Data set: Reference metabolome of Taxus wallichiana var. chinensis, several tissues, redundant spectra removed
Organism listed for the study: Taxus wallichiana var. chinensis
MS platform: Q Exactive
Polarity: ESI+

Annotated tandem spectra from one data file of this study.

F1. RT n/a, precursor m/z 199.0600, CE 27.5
199.0597 20 C9H11O5+ precursor
181.0494 100 C9H9O4+ loss of H2O
153.0546 23 C8H9O3+ loss of CH2O2
151.0389 43 C8H7O3+ loss of CH4O2
139.0390 33 C7H7O3+ loss of C2H4O2
123.0441 10 C7H7O2+ loss of C2H4O3
115.0391 8 C5H7O3+ loss of C4H4O2
111.0443 10 C6H7O2+ loss of C3H4O3
98.9758 15
97.0288 13 C5H5O2+ loss of C4H6O3
-> Likely formula C9H10O5 ([M+H]+, ion C9H11O5+). Estimated probability 0.91.

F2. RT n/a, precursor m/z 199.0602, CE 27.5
199.0601 54 C9H11O5+ precursor
181.0495 61 C9H9O4+ loss of H2O
153.0546 80 C8H9O3+ loss of CH2O2
135.0442 100 C8H7O2+ loss of CH2O2 + H2O
116.9722 12
111.0444 14 C6H7O2+ loss of C3H4O3
107.0496 77 C7H7O+ loss of C2H4O4
98.9759 24
95.0497 11 C6H7O+ loss of C3H4O4
79.0550 52 C6H7+ loss of C3H4O5
-> Likely formula C9H10O5 ([M+H]+, ion C9H11O5+). Estimated probability 0.73.
Ranked candidates for C9H10O5 [M+H]+: Salvianic acid A, O=C(O)C(O)Cc1ccc(O)c(O)c1, p=11%; O=C1OC2OC3OC(O)C4CC1C2C34, p=6%; something else, p=83%

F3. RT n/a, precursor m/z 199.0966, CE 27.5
181.0858 100 C10H13O3+ loss of H2O
166.0624 36 C9H10O3+•
151.0389 7 C8H7O3+ loss of C2H8O
149.0601 4 C9H9O2+ loss of CH6O2
125.0599 11 C7H9O2+ loss of C3H6O2
121.0650 33 C8H9O+ loss of C2H6O3
119.0492 5 C8H7O+ loss of C2H8O3
98.9759 5
93.0702 5 C7H9+ loss of C3H6O4
91.0547 9 C7H7+ loss of C3H8O4
-> Likely formula C10H14O4 ([M+H]+, ion C10H15O4+). Class: Phenols. Estimated probability 0.97.

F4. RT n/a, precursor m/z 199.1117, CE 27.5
199.1117 100 C14H15O+ precursor
184.0881 9 C13H12O+•
181.1011 16 C14H13+ loss of H2O
171.1168 9 C13H15+ loss of CO
171.0803 5 C12H11O+ loss of C2H4
166.0776 6 C13H10+•
157.1015 7 C12H13+ loss of C2H2O
156.0933 5 C12H12+•
143.0856 22 C11H11+ loss of C3H4O
98.9759 5
-> The ion is C14H15O+. Estimated probability 1.00.

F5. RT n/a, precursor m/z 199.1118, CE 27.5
199.1118 100 C14H15O+ precursor
184.0885 7 C13H12O+•
181.1012 17 C14H13+ loss of H2O
171.1166 7 C13H15+ loss of CO
171.0802 4 C12H11O+ loss of C2H4
166.0778 7 C13H10+•
157.1013 5 C12H13+ loss of C2H2O
143.0857 18 C11H11+ loss of C3H4O
116.9724 5
98.9760 4
-> The ion is C14H15O+. Estimated probability 1.00.

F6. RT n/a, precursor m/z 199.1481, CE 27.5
199.1480 100 C15H19+ precursor
175.9855 9
171.1166 11 C13H15+ loss of C2H4
157.9743 5
157.1011 29 C12H13+ loss of C3H6
144.0360 5
143.0853 18 C11H11+ loss of C4H8
131.9952 5
116.9724 13
98.9757 8
-> The ion is C15H19+. Estimated probability 0.99.

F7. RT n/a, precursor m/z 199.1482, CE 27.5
199.1481 61 C15H19+ precursor
175.9852 24
157.1012 47 C12H13+ loss of C3H6
156.0934 54 C12H12+•
144.0362 34
143.0856 100 C11H11+ loss of C4H8
135.0308 19
126.0256 16
116.9724 25
98.9758 21
-> The ion is C15H19+. Estimated probability 1.00.

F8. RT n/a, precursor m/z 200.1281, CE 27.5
200.1280 40 C10H18NO3+ precursor
182.0808 2
182.0456 2
154.1226 100 C9H16NO+ loss of CH2O2
154.0871 5 C8H12NO2+ loss of C2H6O
140.0345 2
136.0757 3
98.9759 4
84.0816 1
83.0734 2
-> Likely formula C10H17NO3 ([M+H]+, ion C10H18NO3+). Class: Carboxylic acids and derivatives. Estimated probability 0.94.
Ranked candidates for C10H17NO3 [M+H]+: 1-(3-oxobutan-2-yl)piperidine-2-carboxylic acid, CC(=O)C(C)N1CCCCC1C(=O)O, p=31%; something else, p=69%

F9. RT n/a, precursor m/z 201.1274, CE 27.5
201.1274 100 C14H17O+ precursor
183.1172 15 C14H15+ loss of H2O
173.1324 20 C13H17+ loss of CO
168.0934 11 C13H12+•
159.1172 13 C12H15+ loss of C2H2O
159.0805 23 C11H11O+ loss of C3H6
145.1012 24 C11H13+ loss of C3H4O
145.0648 17 C10H9O+ loss of C4H8
131.0856 25 C10H11+ loss of C4H6O
105.0703 11 C8H9+ loss of C6H8O
-> The ion is C14H17O+. Estimated probability 1.00.

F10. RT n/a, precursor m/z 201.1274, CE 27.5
201.1273 100 C14H17O+ precursor
183.1167 16 C14H15+ loss of H2O
173.1322 22 C13H17+ loss of CO
159.1172 15 C12H15+ loss of C2H2O
159.0804 24 C11H11O+ loss of C3H6
145.1011 24 C11H13+ loss of C3H4O
145.0650 14 C10H9O+ loss of C4H8
131.0855 30 C10H11+ loss of C4H6O
118.9674 14
105.0704 14 C8H9+ loss of C6H8O
-> The ion is C14H17O+. Estimated probability 1.00.

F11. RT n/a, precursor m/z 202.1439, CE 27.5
202.1438 100 C10H20NO3+ precursor
184.1332 25 C10H18NO2+ loss of H2O
156.1384 77 C9H18NO+ loss of CH2O2
156.0656 7
130.0864 28 C6H12NO2+ loss of C4H8O
113.0236 10
85.0291 8 C4H5O2+ loss of C6H15NO
84.0814 48 C5H10N+ loss of C5H10O3
73.0655 9 C4H9O+ loss of C6H11NO2
70.0660 6 C4H8N+ loss of C6H12O3
-> Likely formula C10H19NO3 ([M+H]+, ion C10H20NO3+). Class: Carboxylic acids and derivatives. Estimated probability 0.98.
Ranked candidates for C10H19NO3 [M+H]+: 1-(3-hydroxybutan-2-yl)piperidine-2-carboxylic acid, CC(O)C(C)N1CCCCC1C(=O)O, p=23%; something else, p=77%

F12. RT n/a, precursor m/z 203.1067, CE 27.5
203.1066 100 C13H15O2+ precursor
175.1115 29 C12H15O+ loss of CO
175.0755 34 C11H11O2+ loss of C2H4
162.0671 9 C10H10O2+•
161.0960 13 C11H13O+ loss of C2H2O
160.0882 6 C11H12O+•
147.0805 8 C10H11O+ loss of C3H4O
146.0726 6 C10H10O+•
143.0854 7 C11H11+ loss of C2H4O2
117.0699 6 C9H9+ loss of C4H6O2
-> The ion is C13H15O2+. Estimated probability 1.00.

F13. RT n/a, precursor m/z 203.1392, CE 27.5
203.1394 22 C9H19N2O3+ precursor
186.1124 11 C9H16NO3+ loss of NH3
157.1336 7 C8H17N2O+ loss of CH2O2
147.0764 5 C5H11N2O3+ loss of C4H8
130.0500 100 C5H8NO3+ loss of C4H11N
102.0553 3
101.0715 5 C4H9N2O+ loss of C5H10O2
84.0451 50 C4H6NO+ loss of C5H13NO2
74.0972 26 C4H12N+ loss of C5H7NO3
57.0708 8 C4H9+ loss of C5H10N2O3
-> Likely formula C9H18N2O3 ([M+H]+, ion C9H19N2O3+). Class: Carboxylic acids and derivatives. Estimated probability 0.92.

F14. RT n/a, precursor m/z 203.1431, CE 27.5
203.1432 100 C14H19O+ precursor
188.1199 6 C13H16O+•
175.1482 44 C13H19+ loss of CO
147.1169 24 C11H15+ loss of C3H4O
133.1013 34 C10H13+ loss of C4H6O
119.0858 37 C9H11+ loss of C5H8O
107.0858 5 C8H11+ loss of C6H8O
105.0703 23 C8H9+ loss of C6H10O
95.0856 5 C7H11+ loss of C7H8O
69.0706 9 C5H9+ loss of C9H10O
-> The ion is C14H19O+. Estimated probability 1.00.

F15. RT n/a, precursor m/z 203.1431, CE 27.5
203.1430 100 C14H19O+ precursor
175.1481 30 C13H19+ loss of CO
161.1324 63 C12H17+ loss of C2H2O
161.0960 37 C11H13O+ loss of C3H6
147.0804 25 C10H11O+ loss of C4H8
133.1012 71 C10H13+ loss of C4H6O
119.0857 49 C9H11+ loss of C5H8O
109.0652 24 C7H9O+ loss of C7H10
81.0706 50 C6H9+ loss of C8H10O
69.0343 23 C4H5O+ loss of C10H14
-> The ion is C14H19O+. Estimated probability 1.00.

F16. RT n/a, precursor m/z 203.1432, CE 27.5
203.1431 100 C14H19O+ precursor
185.1325 32 C14H17+ loss of H2O
170.1091 21 C13H14+•
161.1324 48 C12H17+ loss of C2H2O
161.0963 20 C11H13O+ loss of C3H6
159.1169 28 C12H15+ loss of C2H4O
145.1014 25 C11H13+ loss of C3H6O
133.1013 25 C10H13+ loss of C4H6O
119.0858 30 C9H11+ loss of C5H8O
107.0859 24 C8H11+ loss of C6H8O
-> Level 3: related to the [M+H-2H2O]+ ion of Dihydrojasmonic Acid, CCCCCC1C(=O)CCC1CC(=O)O, with +C2H2 (+26.0157 Da). 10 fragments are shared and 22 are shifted. That gives C14H19O+. Suggests C2H2 more (two carbons and a double bond). The scaffold is a hypothesis.

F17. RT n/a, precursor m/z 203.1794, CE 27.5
203.1794 100 C15H23+ precursor
161.1324 22 C12H17+ loss of C3H6
147.1167 83 C11H15+ loss of C4H8
133.1011 36 C10H13+ loss of C5H10
119.0857 29 C9H11+ loss of C6H12
109.1014 22 C8H13+ loss of C7H10
107.0859 20 C8H11+ loss of C7H12
105.0702 29 C8H9+ loss of C7H14
95.0860 23 C7H11+ loss of C8H12
81.0706 28 C6H9+ loss of C9H14
-> The ion is C15H23+. Estimated probability 1.00.

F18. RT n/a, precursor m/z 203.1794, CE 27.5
203.1796 100 C15H23+ precursor
161.1324 21 C12H17+ loss of C3H6
147.1168 49 C11H15+ loss of C4H8
133.1013 27 C10H13+ loss of C5H10
119.0858 22 C9H11+ loss of C6H12
109.1016 29 C8H13+ loss of C7H10
107.0860 25 C8H11+ loss of C7H12
105.0703 21 C8H9+ loss of C7H14
95.0860 42 C7H11+ loss of C8H12
81.0706 27 C6H9+ loss of C9H14
-> The ion is C15H23+. Estimated probability 1.00.

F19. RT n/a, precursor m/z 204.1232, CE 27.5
204.1229 26 C9H18NO4+ precursor
145.0497 10 C6H9O4+ loss of C3H9N
144.1020 3
85.0290 100 C4H5O2+ loss of C5H13NO2
60.0817 14 C3H10N+ loss of C6H8O4
-> The ion is C9H18NO4+. Class: Carboxylic acids and derivatives. Estimated probability 1.00.

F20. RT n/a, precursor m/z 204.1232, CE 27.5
204.1232 25 C9H18NO4+ precursor
145.0497 9 C6H9O4+ loss of C3H9N
144.1024 3
101.0175 1
85.0291 100 C4H5O2+ loss of C5H13NO2
60.0817 12 C3H10N+ loss of C6H8O4
-> The ion is C9H18NO4+. Class: Carboxylic acids and derivatives. Estimated probability 1.00.

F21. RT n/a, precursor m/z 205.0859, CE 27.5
205.0859 100 C12H13O3+ precursor
187.0751 13 C12H11O2+ loss of H2O
177.0909 19 C11H13O2+ loss of CO
163.0751 7 C10H11O2+ loss of C2H2O
159.1168 9
159.0803 14 C11H11O+ loss of CH2O2
149.0235 7 C8H5O3+ loss of C4H8
131.0856 16 C10H11+ loss of C2H2O3
105.0703 16 C8H9+ loss of C4H4O3
91.0548 7 C7H7+ loss of C5H6O3
-> The ion is C12H13O3+. Estimated probability 1.00.

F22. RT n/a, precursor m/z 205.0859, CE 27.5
205.0857 20 C12H13O3+ precursor
163.0753 89 C10H11O2+ loss of C2H2O
149.0236 10 C8H5O3+ loss of C4H8
145.0648 100 C10H9O+ loss of C2H4O2
135.0805 24 C9H11O+ loss of C3H2O2
131.9743 10
121.0650 22 C8H9O+ loss of C4H4O2
117.0702 16 C9H9+ loss of C3H4O3
113.9639 35
72.9379 4
-> The ion is C12H13O3+. Estimated probability 0.99.

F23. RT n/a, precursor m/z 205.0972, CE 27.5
188.0706 84 C11H10NO2+ loss of NH3
170.0601 6 C11H8NO+ loss of H2O + NH3
159.0915 11 C10H11N2+ loss of CH2O2
146.0600 100 C9H8NO+ loss of C2H5NO
144.0808 17 C10H10N+ loss of CH3NO2
143.0730 2
142.0653 2 C10H8N+ loss of CH5NO2
132.0807 7 C9H10N+ loss of C2H3NO2
130.0650 2 C9H8N+ loss of C2H5NO2
118.0654 16 C8H8N+ loss of C3H5NO2
-> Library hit: Tryptophan; C11H12N2O2; [M+H]+; NC(Cc1c[nH]c2ccccc12)C(=O)O. Ambiguous: O=C(O)CNCc1c[nH]c2ccccc12 fits too. Compound class: Organoheterocyclic compounds / Indoles and derivatives.

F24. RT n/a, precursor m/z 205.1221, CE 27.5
205.1220 37 C13H17O2+ precursor
163.1116 41 C11H15O+ loss of C2H2O
147.0805 8 C10H11O+ loss of C3H6O
145.1012 100 C11H13+ loss of C2H4O2
143.0855 8 C11H11+ loss of C2H6O2
130.0777 16 C10H10+•
119.0857 45 C9H11+ loss of C4H6O2
117.0701 21 C9H9+ loss of C4H8O2
105.0703 25 C8H9+ loss of C5H8O2
91.0548 8 C7H7+ loss of C6H10O2
-> The ion is C13H17O2+. Estimated probability 1.00.

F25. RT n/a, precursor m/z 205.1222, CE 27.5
205.1221 40 C13H17O2+ precursor
163.1116 36 C11H15O+ loss of C2H2O
161.0960 6 C11H13O+ loss of C2H4O
147.0804 10 C10H11O+ loss of C3H6O
145.1012 100 C11H13+ loss of C2H4O2
130.0778 13 C10H10+•
119.0857 46 C9H11+ loss of C4H6O2
117.0701 20 C9H9+ loss of C4H8O2
105.0703 23 C8H9+ loss of C5H8O2
91.0546 8 C7H7+ loss of C6H10O2
-> The ion is C13H17O2+. Estimated probability 1.00.

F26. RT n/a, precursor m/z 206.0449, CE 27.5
206.0448 50 C10H8NO4+ precursor
178.0499 100 C9H8NO3+ loss of CO
160.0453 2
142.0349 15
137.0295 2
124.0242 2
119.0192 7
101.0090 1
-> Likely formula C10H7NO4 ([M+H]+, ion C10H8NO4+). Class: Quinolines and derivatives. Estimated probability 0.99.
Ranked candidates for C10H7NO4 [M+H]+: xanthurenic acid, O=C(O)c1cc(O)c2cccc(O)c2n1, p=34%; 6-hydroxykynurenic acid, O=C(O)c1cc(=O)c2cc(O)ccc2[nH]1, p=8%; 5-hydroxy-1-oxo-2H-isoquinoline-3-carboxylic acid, O=C(O)c1cc2c(O)cccc2c(=O)[nH]1, p=5%; something else, p=53%

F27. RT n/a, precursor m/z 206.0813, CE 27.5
206.0812 5 C11H12NO3+ precursor
188.0706 11 C11H10NO2+ loss of H2O
146.0601 13 C9H8NO+ loss of C2H4O2
120.0810 100 C8H10N+ loss of C3H2O3
118.0653 17 C8H8N+ loss of C3H4O3
103.0547 6 C8H7+ loss of C3H5NO3
87.0083 3
-> The ion is C11H12NO3+. Estimated probability 1.00.
Ranked candidates for C11H11NO3 [M+H]+: 3-(2,3-dihydroindol-1-yl)-3-oxopropanoic acid, O=C(O)CC(=O)N1CCc2ccccc21, p=12%; O=C(O)CC(=O)NC=Cc1ccccc1 (in silico), p=3%; something else, p=85%

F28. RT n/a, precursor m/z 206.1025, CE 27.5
206.1023 32 C8H16NO5+ precursor
188.0918 77 C8H14NO4+ loss of H2O
178.0496 26
170.0813 28 C8H12NO3+ loss of 2 H2O
160.0967 22 C7H14NO3+ loss of CH2O2
142.0350 34
128.0709 30 C6H10NO2+ loss of C2H6O3
99.0445 20 C5H7O2+ loss of C3H9NO3
90.0555 100 C3H8NO2+ loss of C5H8O3
72.0452 25 C3H6NO+ loss of C5H10O4
-> Likely formula C8H15NO5 ([M+H]+, ion C8H16NO5+). Class: Carboxylic acids and derivatives. Estimated probability 0.96.
Ranked candidates for C8H15NO5 [M+H]+: 3-[(2,3-dihydroxy-3-methylbutanoyl)amino]propanoic acid, CC(C)(O)C(O)C(=O)NCCC(=O)O, p=12%; 3-[(2,4-dihydroxy-3-methylbutanoyl)amino]propanoic acid, CC(CO)C(O)C(=O)NCCC(=O)O, p=5%; something else, p=83%

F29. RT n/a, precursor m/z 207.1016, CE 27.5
207.1010 12 C12H15O3+ precursor
189.0909 21 C12H13O2+ loss of H2O
179.0699 7 C10H11O3+ loss of C2H4
161.0959 21 C11H13O+ loss of CH2O2
161.0597 100 C10H9O2+ loss of C2H6O
147.0804 7 C10H11O+ loss of C2H4O2
147.0440 9 C9H7O2+ loss of C3H8O
129.0700 7 C10H9+ loss of C2H6O3
123.0442 20 C7H7O2+ loss of C5H8O
107.0495 6 C7H7O+ loss of C5H8O2
-> The ion is C12H15O3+. Class: Benzofurans. Estimated probability 1.00.

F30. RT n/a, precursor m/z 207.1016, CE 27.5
207.1010 12 C12H15O3+ precursor
189.0909 21 C12H13O2+ loss of H2O
179.0699 7 C10H11O3+ loss of C2H4
161.0959 21 C11H13O+ loss of CH2O2
161.0597 100 C10H9O2+ loss of C2H6O
147.0804 7 C10H11O+ loss of C2H4O2
147.0440 9 C9H7O2+ loss of C3H8O
129.0700 7 C10H9+ loss of C2H6O3
123.0442 20 C7H7O2+ loss of C5H8O
107.0495 6 C7H7O+ loss of C5H8O2
-> The ion is C12H15O3+. Class: Benzofurans. Estimated probability 1.00.

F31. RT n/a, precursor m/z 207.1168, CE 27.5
207.1166 100 C16H15+ precursor
192.0932 42 C15H12+•
191.0852 3 C15H11+ loss of CH4
179.0849 3 C14H11+ loss of C2H4
178.0772 2
165.0699 1
137.0961 1
129.0699 1
115.9645 2
115.0544 1
-> The ion is C16H15+. Estimated probability 1.00.

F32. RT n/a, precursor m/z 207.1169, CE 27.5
207.1167 100 C16H15+ precursor
205.1007 2
192.0932 62 C15H12+•
191.0856 5 C15H11+ loss of CH4
189.0914 1
179.0851 2
165.0695 1
129.0696 1
85.0288 2
-> The ion is C16H15+. Estimated probability 1.00.

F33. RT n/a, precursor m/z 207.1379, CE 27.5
207.1379 23 C13H19O2+ precursor
189.1272 11 C13H17O+ loss of H2O
171.1167 21 C13H15+ loss of 2 H2O
147.1167 58 C11H15+ loss of C2H4O2
105.0703 18 C8H9+ loss of C5H10O2
93.0704 100 C7H9+ loss of C6H10O2
91.0547 30 C7H7+ loss of C6H12O2
81.0705 15 C6H9+ loss of C7H10O2
79.0549 36 C6H7+ loss of C7H12O2
67.0551 17 C5H7+ loss of C8H12O2
-> The ion is C13H19O2+. Estimated probability 1.00.

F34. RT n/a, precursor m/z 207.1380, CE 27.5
207.1381 36 C13H19O2+ precursor
189.1272 20 C13H17O+ loss of H2O
171.1167 11 C13H15+ loss of 2 H2O
147.1168 100 C11H15+ loss of C2H4O2
145.1012 8 C11H13+ loss of C2H6O2
115.9643 17
105.0702 9 C8H9+ loss of C5H10O2
93.0703 10 C7H9+ loss of C6H10O2
91.0547 8 C7H7+ loss of C6H12O2
79.0549 8 C6H7+ loss of C7H12O2
-> The ion is C13H19O2+. Estimated probability 1.00.

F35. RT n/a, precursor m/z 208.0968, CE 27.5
208.0969 13 C11H14NO3+ precursor
191.0702 20 C11H11O3+ loss of NH3
190.0862 3
179.0699 1
173.0596 2
163.0753 7 C10H11O2+ loss of CH3NO
134.0965 3
121.0650 100 C8H9O+ loss of C3H5NO2
91.0548 1
-> The ion is C11H14NO3+. Estimated probability 1.00.

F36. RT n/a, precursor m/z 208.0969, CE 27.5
208.0969 60 C11H14NO3+ precursor
191.0703 100 C11H11O3+ loss of NH3
190.0862 16 C11H12NO2+ loss of H2O
179.0702 6 C10H11O3+ loss of CH3N
173.0598 10 C11H9O2+ loss of H2O + NH3
163.0753 20 C10H11O2+ loss of CH3NO
149.0598 7 C9H9O2+ loss of C2H5NO
145.0651 4
135.0807 4
121.0650 26 C8H9O+ loss of C3H5NO2
-> Likely formula C11H13NO3 ([M+H]+, ion C11H14NO3+). Estimated probability 0.75.

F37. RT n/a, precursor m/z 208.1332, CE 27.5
208.1331 10 C12H18NO2+ precursor
163.0750 2
134.0966 2
121.0649 100 C8H9O+ loss of C4H9NO
91.0545 1
-> The ion is C12H18NO2+. Estimated probability 0.99.

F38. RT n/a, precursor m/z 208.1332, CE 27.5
208.1330 10 C12H18NO2+ precursor
191.0702 12
163.0753 3
149.0597 100 C9H9O2+ loss of C3H9N
131.0492 4
121.0649 11 C8H9O+ loss of C4H9NO
107.0495 10 C7H7O+ loss of C5H11NO
106.0654 5 C7H8N+ loss of C5H10O2
105.0339 15 C7H5O+ loss of C5H13NO
60.0453 4 C2H6NO+ loss of C10H12O
-> The ion is C12H18NO2+. Estimated probability 0.98.
